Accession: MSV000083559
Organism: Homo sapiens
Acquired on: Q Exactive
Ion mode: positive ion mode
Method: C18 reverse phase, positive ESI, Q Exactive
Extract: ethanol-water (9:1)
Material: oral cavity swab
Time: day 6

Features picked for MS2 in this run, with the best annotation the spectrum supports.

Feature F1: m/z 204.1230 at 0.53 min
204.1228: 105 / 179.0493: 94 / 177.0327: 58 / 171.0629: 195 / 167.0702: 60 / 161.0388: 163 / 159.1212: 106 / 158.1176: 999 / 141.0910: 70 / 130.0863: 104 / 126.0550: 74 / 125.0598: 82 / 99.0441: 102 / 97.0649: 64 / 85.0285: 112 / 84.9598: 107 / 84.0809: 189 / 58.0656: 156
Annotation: Composition C9H18NO4+; not identified further. Class: Carboxylic acids and derivatives. Confidence 1.00.
Peak assignments: 204.1228 = precursor; 158.1176 = C8H16NO2+; 141.0910 = C8H13O2+; 130.0863 = C6H12NO2+; 126.0550 = C6H8NO2+; 125.0598 = C7H9O2+; 99.0441 = C5H7O2+; 97.0649 = C6H9O+; 85.0285 = C4H5O2+; 84.0809 = C5H10N+; 58.0656 = C3H8N+

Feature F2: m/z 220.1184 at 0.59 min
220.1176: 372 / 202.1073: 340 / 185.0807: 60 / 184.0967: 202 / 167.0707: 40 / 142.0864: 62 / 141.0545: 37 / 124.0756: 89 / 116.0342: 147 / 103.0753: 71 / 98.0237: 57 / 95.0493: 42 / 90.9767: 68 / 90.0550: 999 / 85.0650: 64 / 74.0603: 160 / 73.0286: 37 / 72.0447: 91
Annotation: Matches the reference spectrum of pantothenic acid. Formula C9H17NO5, ion [M+H]+, structure CC(C)(CO)C(O)C(=O)NCCC(=O)O. Compound class: Organic oxygen compounds > Organooxygen compounds.
Peak assignments: 220.1176 = precursor; 202.1073 = C9H16NO4+; 184.0967 = C9H14NO3+; 142.0864 = C7H12NO2+; 124.0756 = C7H10NO+; 116.0342 = C4H6NO3+; 103.0753 = C5H11O2+; 98.0237 = C4H4NO2+; 95.0493 = C6H7O+; 90.0550 = C3H8NO2+; 85.0650 = C5H9O+; 73.0286 = C3H5O2+; 72.0447 = C3H6NO+

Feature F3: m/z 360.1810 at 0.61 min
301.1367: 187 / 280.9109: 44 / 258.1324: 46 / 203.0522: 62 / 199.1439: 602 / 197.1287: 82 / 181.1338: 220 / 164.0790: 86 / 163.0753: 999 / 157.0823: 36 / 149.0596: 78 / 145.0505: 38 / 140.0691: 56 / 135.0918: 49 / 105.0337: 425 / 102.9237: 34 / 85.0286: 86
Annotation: Composition C20H26NO5+; not identified further. Confidence 0.91.
Peak assignments: 258.1324 = C12H20NO5+; 163.0753 = C10H11O2+; 149.0596 = C9H9O2+; 105.0337 = C7H5O+; 85.0286 = C4H5O2+

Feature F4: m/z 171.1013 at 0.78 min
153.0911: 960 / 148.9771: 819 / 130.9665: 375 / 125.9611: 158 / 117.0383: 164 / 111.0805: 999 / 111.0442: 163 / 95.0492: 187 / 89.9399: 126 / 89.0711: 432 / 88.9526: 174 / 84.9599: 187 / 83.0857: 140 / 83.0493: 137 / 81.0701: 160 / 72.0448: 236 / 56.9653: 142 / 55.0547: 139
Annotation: Ion C9H15O3+, likely [M+H]+ of C9H14O3; structure open. Confidence 0.98.
Peak assignments: 153.0911 = C9H13O2+; 111.0805 = C7H11O+; 111.0442 = C6H7O2+; 95.0492 = C6H7O+; 83.0857 = C6H11+; 83.0493 = C5H7O+; 81.0701 = C6H9+; 55.0547 = C4H7+

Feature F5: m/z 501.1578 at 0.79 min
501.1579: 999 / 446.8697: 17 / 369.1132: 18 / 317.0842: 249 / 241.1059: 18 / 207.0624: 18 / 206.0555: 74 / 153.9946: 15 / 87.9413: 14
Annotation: Ion C20H30NaO13+, likely [M+Na]+ of C20H30O13; structure open. Confidence 0.93.
Peak assignments: 501.1579 = precursor; 369.1132 = C15H22NaO9+; 317.0842 = C11H18NaO9+; 207.0624 = C9H12NaO4+; 206.0555 = C9H11NaO4+•

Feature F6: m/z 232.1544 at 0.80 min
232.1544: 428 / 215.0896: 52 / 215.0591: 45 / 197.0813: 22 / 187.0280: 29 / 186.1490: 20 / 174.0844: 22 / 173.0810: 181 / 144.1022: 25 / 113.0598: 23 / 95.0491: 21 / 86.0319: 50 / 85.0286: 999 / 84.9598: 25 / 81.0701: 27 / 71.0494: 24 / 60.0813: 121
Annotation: [M+H]+ of CAR 4:0, C11H21NO4; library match, given at the level the spectrum supports.
Peak assignments: 232.1544 = precursor; 173.0810 = C8H13O4+; 144.1022 = C7H14NO2+; 85.0286 = C4H5O2+; 71.0494 = C4H7O+; 60.0813 = C3H10N+

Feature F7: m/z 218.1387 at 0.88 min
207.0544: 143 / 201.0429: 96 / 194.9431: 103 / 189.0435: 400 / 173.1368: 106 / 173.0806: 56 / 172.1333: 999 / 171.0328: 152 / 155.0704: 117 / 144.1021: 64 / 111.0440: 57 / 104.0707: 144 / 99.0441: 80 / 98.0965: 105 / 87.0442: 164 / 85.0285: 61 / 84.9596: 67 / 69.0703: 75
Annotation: Composition C10H20NO4+; not identified further. Confidence 1.00.
Peak assignments: 173.0806 = C8H13O4+; 172.1333 = C9H18NO2+; 155.0704 = C8H11O3+; 144.1021 = C7H14NO2+; 111.0440 = C6H7O2+; 104.0707 = C4H10NO2+; 99.0441 = C5H7O2+; 98.0965 = C6H12N+; 87.0442 = C4H7O2+; 85.0285 = C4H5O2+; 69.0703 = C5H9+

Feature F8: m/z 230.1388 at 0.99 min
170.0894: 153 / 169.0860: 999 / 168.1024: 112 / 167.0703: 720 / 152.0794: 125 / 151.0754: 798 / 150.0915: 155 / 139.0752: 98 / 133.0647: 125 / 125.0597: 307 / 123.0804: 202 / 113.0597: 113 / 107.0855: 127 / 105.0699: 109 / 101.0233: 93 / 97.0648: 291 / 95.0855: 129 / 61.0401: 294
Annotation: Ion C11H20NO4+, likely [M+NH4]+ of C11H16O4; structure open. Confidence 0.97.
Peak assignments: 169.0860 = C9H13O3+; 168.1024 = C9H14NO2+; 167.0703 = C9H11O3+; 151.0754 = C9H11O2+; 150.0915 = C9H12NO+; 139.0752 = C8H11O2+; 133.0647 = C9H9O+; 125.0597 = C7H9O2+; 123.0804 = C8H11O+; 113.0597 = C6H9O2+; 107.0855 = C8H11+; 105.0699 = C8H9+; 101.0233 = C4H5O3+; 97.0648 = C6H9O+; 95.0855 = C7H11+

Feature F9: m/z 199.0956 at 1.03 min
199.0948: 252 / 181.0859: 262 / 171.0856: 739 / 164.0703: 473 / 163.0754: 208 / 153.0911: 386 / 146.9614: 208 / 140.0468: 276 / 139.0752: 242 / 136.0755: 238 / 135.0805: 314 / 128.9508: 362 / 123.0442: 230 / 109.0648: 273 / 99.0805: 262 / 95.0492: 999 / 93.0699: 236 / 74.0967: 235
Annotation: Ion C10H15O4+, likely [M+H]+ of C10H14O4; structure open. Confidence 0.95.
Peak assignments: 199.0948 = precursor; 181.0859 = C10H13O3+; 163.0754 = C10H11O2+; 153.0911 = C9H13O2+; 140.0468 = C7H8O3+•; 139.0752 = C8H11O2+; 135.0805 = C9H11O+; 123.0442 = C7H7O2+; 109.0648 = C7H9O+; 99.0805 = C6H11O+; 95.0492 = C6H7O+; 93.0699 = C7H9+

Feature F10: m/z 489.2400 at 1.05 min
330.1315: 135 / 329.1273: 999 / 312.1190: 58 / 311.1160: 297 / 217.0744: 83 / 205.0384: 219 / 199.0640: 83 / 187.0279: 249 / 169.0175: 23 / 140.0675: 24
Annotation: Not annotated.

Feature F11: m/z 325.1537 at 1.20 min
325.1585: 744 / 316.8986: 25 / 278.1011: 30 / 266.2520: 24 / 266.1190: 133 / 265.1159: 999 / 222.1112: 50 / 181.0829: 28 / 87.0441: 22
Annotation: No confident match or formula.

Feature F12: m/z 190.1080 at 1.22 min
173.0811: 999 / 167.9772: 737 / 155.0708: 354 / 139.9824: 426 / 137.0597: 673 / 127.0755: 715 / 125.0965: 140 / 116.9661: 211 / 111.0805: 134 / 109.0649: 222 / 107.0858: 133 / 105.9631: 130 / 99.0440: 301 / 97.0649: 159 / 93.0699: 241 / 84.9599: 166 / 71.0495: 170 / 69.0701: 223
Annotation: Ion C8H16NO4+, likely [M+NH4]+ of C8H12O4; structure open. Confidence 0.97.
Peak assignments: 173.0811 = C8H13O4+; 155.0708 = C8H11O3+; 137.0597 = C8H9O2+; 127.0755 = C7H11O2+; 111.0805 = C7H11O+; 109.0649 = C7H9O+; 99.0440 = C5H7O2+; 97.0649 = C6H9O+; 93.0699 = C7H9+; 71.0495 = C4H7O+; 69.0701 = C5H9+

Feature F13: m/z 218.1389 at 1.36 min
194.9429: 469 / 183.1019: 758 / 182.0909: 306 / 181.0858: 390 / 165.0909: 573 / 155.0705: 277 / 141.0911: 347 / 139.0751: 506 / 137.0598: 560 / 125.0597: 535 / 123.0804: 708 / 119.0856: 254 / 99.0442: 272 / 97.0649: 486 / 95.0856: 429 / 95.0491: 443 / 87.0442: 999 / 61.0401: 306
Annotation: Ion C10H20NO4+, likely [M+NH4]+ of C10H16O4; structure open. Confidence 0.93.
Peak assignments: 183.1019 = C10H15O3+; 165.0909 = C10H13O2+; 155.0705 = C8H11O3+; 141.0911 = C8H13O2+; 139.0751 = C8H11O2+; 137.0598 = C8H9O2+; 125.0597 = C7H9O2+; 123.0804 = C8H11O+; 119.0856 = C9H11+; 99.0442 = C5H7O2+; 97.0649 = C6H9O+; 95.0856 = C7H11+; 95.0491 = C6H7O+; 87.0442 = C4H7O2+

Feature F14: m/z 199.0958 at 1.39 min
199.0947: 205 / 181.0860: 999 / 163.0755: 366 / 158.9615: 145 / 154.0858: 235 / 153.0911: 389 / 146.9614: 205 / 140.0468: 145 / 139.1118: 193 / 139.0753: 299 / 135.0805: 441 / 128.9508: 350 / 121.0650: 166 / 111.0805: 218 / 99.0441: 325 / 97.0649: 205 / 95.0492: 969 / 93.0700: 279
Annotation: Composition C10H15O4+; not identified further. Confidence 1.00.
Peak assignments: 199.0947 = precursor; 181.0860 = C10H13O3+; 163.0755 = C10H11O2+; 153.0911 = C9H13O2+; 140.0468 = C7H8O3+•; 139.0753 = C8H11O2+; 135.0805 = C9H11O+; 121.0650 = C8H9O+; 111.0805 = C7H11O+; 99.0441 = C5H7O2+; 97.0649 = C6H9O+; 95.0492 = C6H7O+; 93.0700 = C7H9+

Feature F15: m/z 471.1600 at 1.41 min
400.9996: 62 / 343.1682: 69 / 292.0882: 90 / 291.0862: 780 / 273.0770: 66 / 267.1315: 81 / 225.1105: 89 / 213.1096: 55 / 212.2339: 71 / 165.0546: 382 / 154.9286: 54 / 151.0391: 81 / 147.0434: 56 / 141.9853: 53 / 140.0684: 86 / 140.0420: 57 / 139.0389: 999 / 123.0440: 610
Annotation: No annotation.

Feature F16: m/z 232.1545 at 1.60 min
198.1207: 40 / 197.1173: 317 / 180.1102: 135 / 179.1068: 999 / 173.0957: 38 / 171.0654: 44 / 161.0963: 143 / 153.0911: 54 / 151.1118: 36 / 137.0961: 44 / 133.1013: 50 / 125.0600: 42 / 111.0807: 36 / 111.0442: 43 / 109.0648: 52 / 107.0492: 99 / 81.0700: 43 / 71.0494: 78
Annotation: Ion C11H22NO4+, likely [M+NH4]+ of C11H18O4; structure open. Confidence 0.99.
Peak assignments: 197.1173 = C11H17O3+; 179.1068 = C11H15O2+; 161.0963 = C11H13O+; 153.0911 = C9H13O2+; 137.0961 = C9H13O+; 133.1013 = C10H13+; 125.0600 = C7H9O2+; 111.0442 = C6H7O2+; 109.0648 = C7H9O+; 107.0492 = C7H7O+; 81.0700 = C6H9+; 71.0494 = C4H7O+

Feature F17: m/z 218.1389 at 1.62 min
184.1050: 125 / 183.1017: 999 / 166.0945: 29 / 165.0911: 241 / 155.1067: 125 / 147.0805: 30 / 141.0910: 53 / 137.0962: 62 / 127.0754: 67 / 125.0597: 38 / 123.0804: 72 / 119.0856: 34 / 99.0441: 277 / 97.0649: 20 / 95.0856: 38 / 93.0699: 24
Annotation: Ion C10H20NO4+, likely [M+NH4]+ of C10H16O4; structure open. Confidence 0.99.
Peak assignments: 183.1017 = C10H15O3+; 165.0911 = C10H13O2+; 155.1067 = C9H15O2+; 141.0910 = C8H13O2+; 137.0962 = C9H13O+; 127.0754 = C7H11O2+; 123.0804 = C8H11O+; 99.0441 = C5H7O2+
Candidates for C10H16O4 [M+NH4]+, with the chance of each: 6,9-dioxo-decanoic acid, CC(=O)CCC(=O)CCCCC(=O)O: 0.18; other: 0.82

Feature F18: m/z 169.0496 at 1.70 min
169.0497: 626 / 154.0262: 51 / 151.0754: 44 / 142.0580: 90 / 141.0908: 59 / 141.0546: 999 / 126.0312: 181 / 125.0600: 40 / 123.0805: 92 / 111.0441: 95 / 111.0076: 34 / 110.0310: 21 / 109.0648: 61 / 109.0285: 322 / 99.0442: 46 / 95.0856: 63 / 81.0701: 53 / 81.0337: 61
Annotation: Ion C8H9O4+, likely [M+H]+ of C8H8O4; structure open. Confidence 0.82.
Peak assignments: 169.0497 = precursor; 141.0546 = C7H9O3+; 126.0312 = C6H6O3+•; 125.0600 = C7H9O2+; 111.0441 = C6H7O2+; 109.0285 = C6H5O2+; 99.0442 = C5H7O2+; 81.0701 = C6H9+; 81.0337 = C5H5O+
Candidates for C8H8O4 [M+H]+, with the chance of each: 2,6-Dimethoxyquinone, COC1=CC(=O)C=C(OC)C1=O: 0.30; 2,5-Dimethoxy-1,4-benzoquinone, COC1=CC(=O)C(OC)=CC1=O: 0.17; 4,5-dimethoxycyclohexa-3,5-diene-1,2-dione, COC1=CC(=O)C(=O)C=C1OC: 0.09; 3,5-dimethoxycyclohexa-3,5-diene-1,2-dione, COC1=CC(=O)C(=O)C(OC)=C1: 0.05; other: 0.39

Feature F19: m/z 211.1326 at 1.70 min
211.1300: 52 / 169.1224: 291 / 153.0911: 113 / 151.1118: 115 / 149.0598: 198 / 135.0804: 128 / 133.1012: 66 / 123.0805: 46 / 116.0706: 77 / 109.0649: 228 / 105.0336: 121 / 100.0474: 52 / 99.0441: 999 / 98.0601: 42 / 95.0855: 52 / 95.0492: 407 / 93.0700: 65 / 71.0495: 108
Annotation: Composition C12H19O3+; not identified further. Confidence 1.00.
Peak assignments: 169.1224 = C10H17O2+; 153.0911 = C9H13O2+; 151.1118 = C10H15O+; 149.0598 = C9H9O2+; 135.0804 = C9H11O+; 133.1012 = C10H13+; 123.0805 = C8H11O+; 109.0649 = C7H9O+; 105.0336 = C7H5O+; 99.0441 = C5H7O2+; 95.0855 = C7H11+; 95.0492 = C6H7O+; 93.0700 = C7H9+; 71.0495 = C4H7O+

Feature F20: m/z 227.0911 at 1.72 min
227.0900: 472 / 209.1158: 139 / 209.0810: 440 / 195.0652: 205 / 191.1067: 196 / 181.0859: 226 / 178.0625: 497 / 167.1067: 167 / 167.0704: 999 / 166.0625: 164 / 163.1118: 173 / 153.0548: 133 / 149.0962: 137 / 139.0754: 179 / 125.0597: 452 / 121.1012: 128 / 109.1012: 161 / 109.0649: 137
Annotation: Composition C11H15O5+; not identified further. Confidence 1.00.
Peak assignments: 227.0900 = precursor; 209.0810 = C11H13O4+; 195.0652 = C10H11O4+; 181.0859 = C10H13O3+; 178.0625 = C10H10O3+•; 167.0704 = C9H11O3+; 166.0625 = C9H10O3+•; 153.0548 = C8H9O3+; 149.0962 = C10H13O+; 139.0754 = C8H11O2+; 125.0597 = C7H9O2+; 121.1012 = C9H13+; 109.1012 = C8H13+; 109.0649 = C7H9O+

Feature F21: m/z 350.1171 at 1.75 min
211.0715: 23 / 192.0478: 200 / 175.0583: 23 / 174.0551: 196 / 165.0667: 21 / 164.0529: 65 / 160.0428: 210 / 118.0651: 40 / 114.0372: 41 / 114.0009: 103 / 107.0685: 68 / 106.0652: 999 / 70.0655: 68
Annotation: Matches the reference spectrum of Ampicillin. Formula C16H19N3O4S, ion [M+H]+, structure CC1(C)SC2C(NC(=O)C(N)c3ccccc3)C(=O)N2C1C(=O)O. (Organoheterocyclic compounds / Lactams).
Peak assignments: 211.0715 = C9H11N2O4+; 192.0478 = C10H10NOS+; 174.0551 = C10H8NO2+; 165.0667 = C8H9N2O2+; 164.0529 = C9H10NS+; 160.0428 = C6H10NO2S+; 118.0651 = C8H8N+; 114.0372 = C5H8NS+; 114.0009 = C4H4NOS+; 106.0652 = C7H8N+; 70.0655 = C4H8N+

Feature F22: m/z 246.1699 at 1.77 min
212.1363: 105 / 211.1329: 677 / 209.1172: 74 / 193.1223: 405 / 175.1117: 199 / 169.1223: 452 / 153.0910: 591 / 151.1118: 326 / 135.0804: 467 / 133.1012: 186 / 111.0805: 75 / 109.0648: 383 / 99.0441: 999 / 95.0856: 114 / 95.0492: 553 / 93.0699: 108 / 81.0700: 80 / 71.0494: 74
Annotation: Ion C12H24NO4+, likely [M+NH4]+ of C12H20O4; structure open. Confidence 0.97.
Peak assignments: 211.1329 = C12H19O3+; 193.1223 = C12H17O2+; 175.1117 = C12H15O+; 169.1223 = C10H17O2+; 153.0910 = C9H13O2+; 151.1118 = C10H15O+; 135.0804 = C9H11O+; 133.1012 = C10H13+; 111.0805 = C7H11O+; 109.0648 = C7H9O+; 99.0441 = C5H7O2+; 95.0856 = C7H11+; 95.0492 = C6H7O+; 93.0699 = C7H9+; 81.0700 = C6H9+; 71.0494 = C4H7O+

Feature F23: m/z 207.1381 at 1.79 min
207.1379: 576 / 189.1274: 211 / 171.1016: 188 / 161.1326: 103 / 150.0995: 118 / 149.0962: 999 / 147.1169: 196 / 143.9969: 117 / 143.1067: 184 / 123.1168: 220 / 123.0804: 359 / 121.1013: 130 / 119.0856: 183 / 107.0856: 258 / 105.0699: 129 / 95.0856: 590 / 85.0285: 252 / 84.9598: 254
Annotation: Composition C13H19O2+; not identified further. Confidence 1.00.
Peak assignments: 207.1379 = precursor; 189.1274 = C13H17O+; 161.1326 = C12H17+; 149.0962 = C10H13O+; 147.1169 = C11H15+; 143.1067 = C8H15O2+; 123.1168 = C9H15+; 123.0804 = C8H11O+; 121.1013 = C9H13+; 119.0856 = C9H11+; 107.0856 = C8H11+; 105.0699 = C8H9+; 95.0856 = C7H11+; 85.0285 = C4H5O2+
Candidates for C13H18O2 [M+H]+, with the chance of each: 4-Oxo-b-ionone, CC(=O)C=CC1=C(C)C(=O)CCC1(C)C: 0.08; 3,5,5-trimethyl-4-[(E)-3-oxobut-1-enyl]cyclohex-2-en-1-one, CC(=O)C=CC1C(C)=CC(=O)CC1(C)C: 0.05; other: 0.87

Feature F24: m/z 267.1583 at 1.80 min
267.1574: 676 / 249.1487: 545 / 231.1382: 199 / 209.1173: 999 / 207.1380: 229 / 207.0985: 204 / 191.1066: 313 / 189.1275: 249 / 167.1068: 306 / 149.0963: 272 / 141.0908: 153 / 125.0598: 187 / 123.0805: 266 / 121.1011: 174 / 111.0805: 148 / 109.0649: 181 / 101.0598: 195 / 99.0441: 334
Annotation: Composition C15H23O4+; not identified further. Confidence 1.00.
Peak assignments: 267.1574 = precursor; 249.1487 = C15H21O3+; 231.1382 = C15H19O2+; 209.1173 = C12H17O3+; 207.1380 = C13H19O2+; 191.1066 = C12H15O2+; 189.1275 = C13H17O+; 167.1068 = C10H15O2+; 149.0963 = C10H13O+; 141.0908 = C8H13O2+; 125.0598 = C7H9O2+; 123.0805 = C8H11O+; 121.1011 = C9H13+; 111.0805 = C7H11O+; 109.0649 = C7H9O+; 101.0598 = C5H9O2+; 99.0441 = C5H7O2+

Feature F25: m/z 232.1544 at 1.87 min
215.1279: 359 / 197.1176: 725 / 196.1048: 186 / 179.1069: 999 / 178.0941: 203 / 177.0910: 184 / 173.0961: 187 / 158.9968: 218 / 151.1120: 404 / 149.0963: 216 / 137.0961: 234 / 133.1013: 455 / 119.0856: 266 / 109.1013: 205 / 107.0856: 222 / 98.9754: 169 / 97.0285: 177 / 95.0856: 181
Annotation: Ion C11H22NO4+, likely [M+NH4]+ of C11H18O4; structure open. Confidence 0.98.
Peak assignments: 215.1279 = C11H19O4+; 197.1176 = C11H17O3+; 179.1069 = C11H15O2+; 151.1120 = C10H15O+; 149.0963 = C10H13O+; 137.0961 = C9H13O+; 133.1013 = C10H13+; 119.0856 = C9H11+; 109.1013 = C8H13+; 107.0856 = C8H11+; 97.0285 = C5H5O2+; 95.0856 = C7H11+

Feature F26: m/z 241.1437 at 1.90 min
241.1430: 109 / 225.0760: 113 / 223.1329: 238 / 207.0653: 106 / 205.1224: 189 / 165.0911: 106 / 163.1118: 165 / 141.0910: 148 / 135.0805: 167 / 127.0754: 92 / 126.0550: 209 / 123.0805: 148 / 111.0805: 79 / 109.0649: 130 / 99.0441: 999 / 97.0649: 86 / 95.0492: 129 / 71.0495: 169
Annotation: Composition C13H21O4+; not identified further. Confidence 0.99.
Peak assignments: 241.1430 = precursor; 223.1329 = C13H19O3+; 205.1224 = C13H17O2+; 165.0911 = C10H13O2+; 163.1118 = C11H15O+; 141.0910 = C8H13O2+; 135.0805 = C9H11O+; 127.0754 = C7H11O2+; 123.0805 = C8H11O+; 111.0805 = C7H11O+; 109.0649 = C7H9O+; 99.0441 = C5H7O2+; 97.0649 = C6H9O+; 95.0492 = C6H7O+; 71.0495 = C4H7O+

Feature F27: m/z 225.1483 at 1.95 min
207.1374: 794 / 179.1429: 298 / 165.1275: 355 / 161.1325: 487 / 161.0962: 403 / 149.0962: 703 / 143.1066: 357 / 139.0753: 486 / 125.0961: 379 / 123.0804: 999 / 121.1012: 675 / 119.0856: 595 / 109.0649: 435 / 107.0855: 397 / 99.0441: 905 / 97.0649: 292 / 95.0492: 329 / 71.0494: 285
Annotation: Composition C13H21O3+; not identified further. Confidence 1.00.
Peak assignments: 207.1374 = C13H19O2+; 179.1429 = C12H19O+; 165.1275 = C11H17O+; 161.1325 = C12H17+; 161.0962 = C11H13O+; 149.0962 = C10H13O+; 143.1066 = C8H15O2+; 139.0753 = C8H11O2+; 125.0961 = C8H13O+; 123.0804 = C8H11O+; 121.1012 = C9H13+; 119.0856 = C9H11+; 109.0649 = C7H9O+; 107.0855 = C8H11+; 99.0441 = C5H7O2+; 97.0649 = C6H9O+; 95.0492 = C6H7O+; 71.0494 = C4H7O+

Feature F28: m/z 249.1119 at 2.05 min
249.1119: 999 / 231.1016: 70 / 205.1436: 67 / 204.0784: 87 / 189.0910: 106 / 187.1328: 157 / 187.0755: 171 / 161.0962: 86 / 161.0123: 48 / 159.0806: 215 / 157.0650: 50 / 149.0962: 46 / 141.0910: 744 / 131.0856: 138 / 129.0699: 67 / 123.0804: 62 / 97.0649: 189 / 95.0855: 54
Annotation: Composition C14H17O4+; not identified further. Confidence 1.00.
Peak assignments: 249.1119 = precursor; 231.1016 = C14H15O3+; 204.0784 = C12H12O3+•; 189.0910 = C12H13O2+; 187.0755 = C12H11O2+; 161.0962 = C11H13O+; 159.0806 = C11H11O+; 157.0650 = C11H9O+; 149.0962 = C10H13O+; 141.0910 = C8H13O2+; 131.0856 = C10H11+; 129.0699 = C10H9+; 123.0804 = C8H11O+; 97.0649 = C6H9O+; 95.0855 = C7H11+

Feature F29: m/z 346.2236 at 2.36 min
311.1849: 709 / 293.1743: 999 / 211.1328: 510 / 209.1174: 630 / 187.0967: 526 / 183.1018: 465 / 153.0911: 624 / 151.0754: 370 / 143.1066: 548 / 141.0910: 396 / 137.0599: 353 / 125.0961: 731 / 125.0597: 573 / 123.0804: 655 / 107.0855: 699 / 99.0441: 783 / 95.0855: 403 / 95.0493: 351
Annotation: Ion C17H32NO6+, likely [M+NH4]+ of C17H28O6; structure open. Confidence 0.97.
Peak assignments: 311.1849 = C17H27O5+; 293.1743 = C17H25O4+; 211.1328 = C12H19O3+; 187.0967 = C9H15O4+; 183.1018 = C10H15O3+; 153.0911 = C9H13O2+; 151.0754 = C9H11O2+; 143.1066 = C8H15O2+; 141.0910 = C8H13O2+; 137.0599 = C8H9O2+; 125.0961 = C8H13O+; 125.0597 = C7H9O2+; 123.0804 = C8H11O+; 107.0855 = C8H11+; 99.0441 = C5H7O2+; 95.0855 = C7H11+; 95.0493 = C6H7O+
